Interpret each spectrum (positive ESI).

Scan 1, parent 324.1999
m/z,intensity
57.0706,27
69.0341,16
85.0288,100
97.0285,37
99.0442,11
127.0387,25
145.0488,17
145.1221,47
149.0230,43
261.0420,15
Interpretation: C14H30NO7+; most likely C14H26O7 as [M+NH4]+. No structure assigned. Confidence 0.94. Retention time: 479 s.
Peaks:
  m/z 57.0706 C4H9+
  m/z 69.0341 C4H5O+
  m/z 85.0288 C4H5O2+
  m/z 97.0285 C5H5O2+
  m/z 99.0442 C5H7O2+
  m/z 127.0387 C6H7O3+ (loss of C8H23NO4)
  m/z 145.0488 C6H9O4+ (loss of C8H21NO3)
  m/z 145.1221 C8H17O2+ (loss of C6H13NO5)
  m/z 149.0230 C8H5O3+ (loss of C6H25NO4)

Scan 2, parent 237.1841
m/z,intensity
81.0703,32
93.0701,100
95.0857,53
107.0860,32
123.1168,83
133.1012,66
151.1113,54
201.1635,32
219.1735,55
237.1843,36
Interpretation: C15H25O2+; most likely C15H24O2 as [M+H]+. No structure assigned. Confidence 0.82. Retention time: 463 s.
Peaks:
  m/z 81.0703 C6H9+ (loss of C9H16O2)
  m/z 93.0701 C7H9+ (loss of C8H16O2)
  m/z 95.0857 C7H11+ (loss of C8H14O2)
  m/z 107.0860 C8H11+ (loss of C7H14O2)
  m/z 123.1168 C9H15+ (loss of C6H10O2)
  m/z 133.1012 C10H13+ (loss of C5H12O2)
  m/z 151.1113 C10H15O+ (loss of C5H10O)
  m/z 201.1635 C15H21+ (loss of 2 H2O)
  m/z 219.1735 C15H23O+ (loss of H2O)
  m/z 237.1843 C15H25O2+ (precursor)
Possible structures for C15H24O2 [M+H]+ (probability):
  CC(C)=CCCC(C)C12C=CC(C)(CC1)OO2: 18%
  something else: 82%

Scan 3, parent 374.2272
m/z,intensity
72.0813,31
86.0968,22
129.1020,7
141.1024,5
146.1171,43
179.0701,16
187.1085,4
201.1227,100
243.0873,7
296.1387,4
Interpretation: C17H32N3O6+; most likely C17H31N3O6 as [M+H]+. No structure assigned. Class: Polypeptides. Confidence 0.97. Retention time: 446 s.
Peaks:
  m/z 72.0813 C4H10N+
  m/z 86.0968 C5H12N+
  m/z 129.1020 C6H13N2O+
  m/z 141.1024 C7H13N2O+
  m/z 146.1171 C7H16NO2+
  m/z 179.0701 C10H11O3+ (loss of C7H21N3O3)
  m/z 187.1085 C8H15N2O3+ (loss of C9H17NO3)
  m/z 201.1227 C9H17N2O3+ (loss of C8H15NO3)

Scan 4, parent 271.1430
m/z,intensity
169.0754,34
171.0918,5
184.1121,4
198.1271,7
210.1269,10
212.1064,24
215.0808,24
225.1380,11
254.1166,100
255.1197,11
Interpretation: C16H19N2O2+; most likely C16H18N2O2 as [M+H]+. No structure assigned. Confidence 0.88. Retention time: 460 s.
Peaks:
  m/z 169.0754 C11H9N2+ (loss of C5H10O2)
  m/z 171.0918 C11H11N2+ (loss of C5H8O2)
  m/z 198.1271 C14H16N+ (loss of C2H3NO2)
  m/z 210.1269 C15H16N+ (loss of CH3NO2)
  m/z 212.1064 C14H14NO+ (loss of C2H5NO)
  m/z 215.0808 C12H11N2O2+ (loss of C4H8)
  m/z 225.1380 C15H17N2+ (loss of CH2O2)
  m/z 254.1166 C16H16NO2+ (loss of NH3)
Possible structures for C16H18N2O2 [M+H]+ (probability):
  clavicipitic acid, CC(C)=CC1NC(C(=O)O)Cc2c[nH]c3cccc1c23: 24%
  CC1=CCc2cccc3[nH]cc(c23)CC(C(=O)O)NC1: 5%
  CC(C)=CCc1cccc2c(CC(=N)C(=O)O)c[nH]c12 (in silico): 5%
  C=C(C)C=Cc1cccc2[nH]cc(CC(N)C(=O)O)c12: 4%
  something else: 62%

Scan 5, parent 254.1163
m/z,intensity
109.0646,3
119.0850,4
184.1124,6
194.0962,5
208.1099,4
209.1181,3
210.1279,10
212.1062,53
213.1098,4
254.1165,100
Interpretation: The ion is C16H16NO2+. Confidence 0.99. Retention time: 460 s.
Peaks:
  m/z 109.0646 C7H9O+ (loss of C9H7NO)
  m/z 119.0850 C9H11+ (loss of C7H5NO2)
  m/z 184.1124 C13H14N+ (loss of C3H2O2)
  m/z 194.0962 C14H12N+ (loss of C2H4O2)
  m/z 210.1279 C15H16N+ (loss of CO2)
  m/z 212.1062 C14H14NO+ (loss of C2H2O)
  m/z 254.1165 C16H16NO2+ (precursor)

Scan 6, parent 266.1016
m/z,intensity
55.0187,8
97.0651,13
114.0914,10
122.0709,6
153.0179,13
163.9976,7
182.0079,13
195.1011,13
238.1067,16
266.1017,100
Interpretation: The ion is C13H16NO5+. Confidence 0.99. Retention time: 480 s.
Peaks:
  m/z 55.0187 C3H3O+
  m/z 97.0651 C6H9O+ (loss of C7H7NO4)
  m/z 114.0914 C6H12NO+ (loss of C7H4O4)
  m/z 153.0179 C7H5O4+ (loss of C6H11NO)
  m/z 182.0079 C7H4NO5+ (loss of C6H12)
  m/z 195.1011 C11H15O3+ (loss of C2HNO2)
  m/z 238.1067 C12H16NO4+ (loss of CO)
  m/z 266.1017 C13H16NO5+ (precursor)

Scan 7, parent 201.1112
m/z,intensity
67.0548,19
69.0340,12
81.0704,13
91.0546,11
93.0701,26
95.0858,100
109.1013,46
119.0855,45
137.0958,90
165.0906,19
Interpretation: Level 3: related to the [M+H]+ ion of Azelaic acid, O=C(O)CCCCCCCC(=O)O, with +C (+12.0000 Da). That gives C10H16O4 ([M+H]+). Treat the relationship as a lead only. Retention time: 490 s.
Peaks:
  m/z 67.0548 C5H7+ (loss of C5H10O4)
  m/z 69.0340 C4H5O+ (loss of C6H12O3)
  m/z 81.0704 C6H9+ (loss of C4H8O4)
  m/z 91.0546 C7H7+ (loss of C3H10O4)
  m/z 93.0701 C7H9+ (loss of C3H8O4)
  m/z 95.0858 C7H11+ (loss of C3H6O4)
  m/z 109.1013 C8H13+ (loss of C2H4O4)
  m/z 119.0855 C9H11+ (loss of CH6O4)
  m/z 137.0958 C9H13O+ (loss of CH2O2 + H2O)
  m/z 165.0906 C10H13O2+ (loss of 2 H2O)

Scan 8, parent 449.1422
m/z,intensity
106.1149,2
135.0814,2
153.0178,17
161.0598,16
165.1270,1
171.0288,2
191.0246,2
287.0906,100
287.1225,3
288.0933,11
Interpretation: Level 2: Isosakuranin | C22H24O10 | [M+H]+ | COc1ccc(C2CC(=O)c3c(O)cc(OC4OC(CO)C(O)C(O)C4O)cc3O2)cc1 Isomers are not excluded. (Flavonoids). Retention time: 488 s.
Peaks:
  m/z 153.0178 C7H5O4+
  m/z 161.0598 C10H9O2+
  m/z 171.0288 C7H7O5+
  m/z 287.0906 C16H15O5+ (loss of C6H10O5)

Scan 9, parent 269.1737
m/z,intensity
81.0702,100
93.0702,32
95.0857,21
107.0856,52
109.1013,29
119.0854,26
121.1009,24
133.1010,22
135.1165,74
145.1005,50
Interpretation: C15H25O4+; most likely C15H24O4 as [M+H]+. No structure assigned. Confidence 0.85. Retention time: 464 s.
Peaks:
  m/z 81.0702 C6H9+ (loss of C9H16O4)
  m/z 93.0702 C7H9+ (loss of C8H16O4)
  m/z 95.0857 C7H11+ (loss of C8H14O4)
  m/z 107.0856 C8H11+ (loss of C7H14O4)
  m/z 109.1013 C8H13+ (loss of C7H12O4)
  m/z 119.0854 C9H11+ (loss of C6H14O4)
  m/z 121.1009 C9H13+ (loss of C6H12O4)
  m/z 133.1010 C10H13+ (loss of C5H12O4)
  m/z 135.1165 C10H15+ (loss of C5H10O4)
  m/z 145.1005 C11H13+ (loss of C4H12O4)

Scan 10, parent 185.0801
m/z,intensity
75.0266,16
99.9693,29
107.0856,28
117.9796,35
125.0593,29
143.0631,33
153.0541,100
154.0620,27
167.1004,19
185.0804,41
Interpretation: C9H13O4+; most likely C9H12O4 as [M+H]+. No structure assigned. Confidence 0.93. Retention time: 463 s.
Peaks:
  m/z 107.0856 C8H11+ (loss of CH2O4)
  m/z 125.0593 C7H9O2+ (loss of C2H4O2)
  m/z 153.0541 C8H9O3+ (loss of CH4O)
  m/z 154.0620 C8H10O3+•
  m/z 185.0804 C9H13O4+ (precursor)
Possible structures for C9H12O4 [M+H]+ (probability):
  3,4,5-Trimethoxyphenol, COc1cc(O)cc(OC)c1OC: 10%
  2,4,6-Trimethoxyphenol, COc1cc(OC)c(O)c(OC)c1: 6%
  ubiquinol-0, COc1c(O)cc(C)c(O)c1OC: 3%
  something else: 81%

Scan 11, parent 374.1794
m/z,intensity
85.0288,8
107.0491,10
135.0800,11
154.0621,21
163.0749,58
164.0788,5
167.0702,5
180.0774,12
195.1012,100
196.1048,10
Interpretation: C17H28NO8+; most likely C17H24O8 as [M+NH4]+. No structure assigned. Class: Organooxygen compounds. Confidence 0.99. Retention time: 469 s.
Peaks:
  m/z 85.0288 C4H5O2+
  m/z 107.0491 C7H7O+
  m/z 135.0800 C9H11O+
  m/z 154.0621 C8H10O3+•
  m/z 163.0749 C10H11O2+
  m/z 167.0702 C9H11O3+
  m/z 180.0774 C10H12O3+•
  m/z 195.1012 C11H15O3+ (loss of C6H13NO5)

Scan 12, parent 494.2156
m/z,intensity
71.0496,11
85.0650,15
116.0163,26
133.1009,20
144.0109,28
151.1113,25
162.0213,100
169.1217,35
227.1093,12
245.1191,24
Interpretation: C20H36N3O9S+; most likely C20H35N3O9S as [M+H]+. No structure assigned. Class: Carboxylic acids and derivatives. Confidence 0.92. Retention time: 440 s.
Peaks:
  m/z 71.0496 C4H7O+
  m/z 85.0650 C5H9O+
  m/z 116.0163 C4H6NOS+
  m/z 133.1009 C10H13+
  m/z 144.0109 C5H6NO2S+
  m/z 151.1113 C10H15O+
  m/z 162.0213 C5H8NO3S+
  m/z 169.1217 C10H17O2+
  m/z 227.1093 C12H19O2S+
Possible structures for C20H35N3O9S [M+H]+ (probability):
  NC(CCC(=O)NC(CSC(CCCCCCCO)CC(=O)O)C(=O)NCC(=O)O)C(=O)O (in silico): 18%
  something else: 82%

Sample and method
Organisms in the study include: Bacteria, Fungi
MS platform: Q Exactive Plus
Preparation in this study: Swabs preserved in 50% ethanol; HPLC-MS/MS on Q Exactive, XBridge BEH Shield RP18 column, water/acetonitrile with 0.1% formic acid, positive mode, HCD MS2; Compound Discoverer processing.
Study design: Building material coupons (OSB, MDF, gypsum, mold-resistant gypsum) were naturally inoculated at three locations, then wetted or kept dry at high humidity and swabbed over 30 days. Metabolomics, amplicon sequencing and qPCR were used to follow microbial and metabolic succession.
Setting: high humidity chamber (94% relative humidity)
Material: building material coupon swab
Project: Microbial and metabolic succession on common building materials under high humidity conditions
